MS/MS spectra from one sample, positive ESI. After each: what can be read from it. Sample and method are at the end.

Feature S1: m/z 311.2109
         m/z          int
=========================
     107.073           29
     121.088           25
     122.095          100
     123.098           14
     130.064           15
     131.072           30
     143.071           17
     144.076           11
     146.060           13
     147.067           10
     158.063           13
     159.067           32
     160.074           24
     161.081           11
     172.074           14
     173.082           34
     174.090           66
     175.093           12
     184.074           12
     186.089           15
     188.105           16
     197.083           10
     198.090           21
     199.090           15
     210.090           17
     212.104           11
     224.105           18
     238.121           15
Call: Putatively Tabernanthine (C20H26N2O, [M+H]+): CCC1CC2CC3c4[nH]c5cc(OC)ccc5c4CCN(C2)C13. Belongs to Alkaloids and derivatives > Ibogan-type alkaloids.
Annotated peaks: 122.095 C8H12N+; 130.064 C9H8N+ indolylmethyl (quinolinium); 146.060 C9H8NO+; 172.074 C11H10NO+; 174.090 C11H12NO+; 184.074 C12H10NO+; 186.089 C12H12NO+; 188.105 C12H14NO+; 198.090 C13H12NO+; 210.090 C14H12NO+; 224.105 C15H14NO+; 238.121 C16H16NO+

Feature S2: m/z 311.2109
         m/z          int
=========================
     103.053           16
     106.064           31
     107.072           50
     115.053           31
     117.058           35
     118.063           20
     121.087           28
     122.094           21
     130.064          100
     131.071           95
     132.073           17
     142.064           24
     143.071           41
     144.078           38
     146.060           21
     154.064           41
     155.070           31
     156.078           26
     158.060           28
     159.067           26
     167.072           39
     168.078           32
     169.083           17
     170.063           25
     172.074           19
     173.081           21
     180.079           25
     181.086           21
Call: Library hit: Tabernanthine; C20H26N2O; [M+H]+; CCC1CC2CC3c4[nH]c5cc(OC)ccc5c4CCN(C2)C13. Compound class: Alkaloids and derivatives / Ibogan-type alkaloids.
Annotated peaks: 103.053 C8H7+; 106.064 C7H8N+; 115.053 C9H7+; 130.064 C9H8N+ indolylmethyl (quinolinium); 142.064 C10H8N+; 146.060 C9H8NO+; 154.064 C11H8N+; 158.060 C10H8NO+; 172.074 C11H10NO+; 180.079 C13H10N+

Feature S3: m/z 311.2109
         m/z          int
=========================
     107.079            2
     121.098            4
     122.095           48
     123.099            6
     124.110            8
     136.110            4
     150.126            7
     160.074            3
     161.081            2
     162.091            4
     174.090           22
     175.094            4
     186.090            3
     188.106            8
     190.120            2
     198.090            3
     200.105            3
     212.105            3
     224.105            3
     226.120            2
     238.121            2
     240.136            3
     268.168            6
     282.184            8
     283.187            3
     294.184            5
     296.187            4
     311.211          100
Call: Composition C20H27N2O+; not identified further.
Annotated peaks: 122.095 C8H12N+; 124.110 C8H14N+; 136.110 C9H14N+; 150.126 C10H16N+; 160.074 C10H10NO+; 162.091 C10H12NO+; 174.090 C11H12NO+; 186.090 C12H12NO+; 188.106 C12H14NO+; 198.090 C13H12NO+; 200.105 C13H14NO+; 212.105 C14H14NO+; 224.105 C15H14NO+; 238.121 C16H16NO+; 240.136 C16H18NO+; 268.168 C18H22NO+; 282.184 C19H24NO+; 294.184 C20H24NO+; 311.211 C20H27N2O+ (precursor)

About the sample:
Method: Agilent 6530 ESI-Q-TOF positive mode, C18, MS/MS 30/50/70 eV
Run type: standard
Extract: methanol
Material: standard: Tabernanthine
Study: MetaboLights MTBLS142 - GNPS Collected tandem mass spectrometry data on monoterpene indole alkaloids from natural product chemistry research
Keywords: GNPS Metabolomics MetaboLights
MassIVE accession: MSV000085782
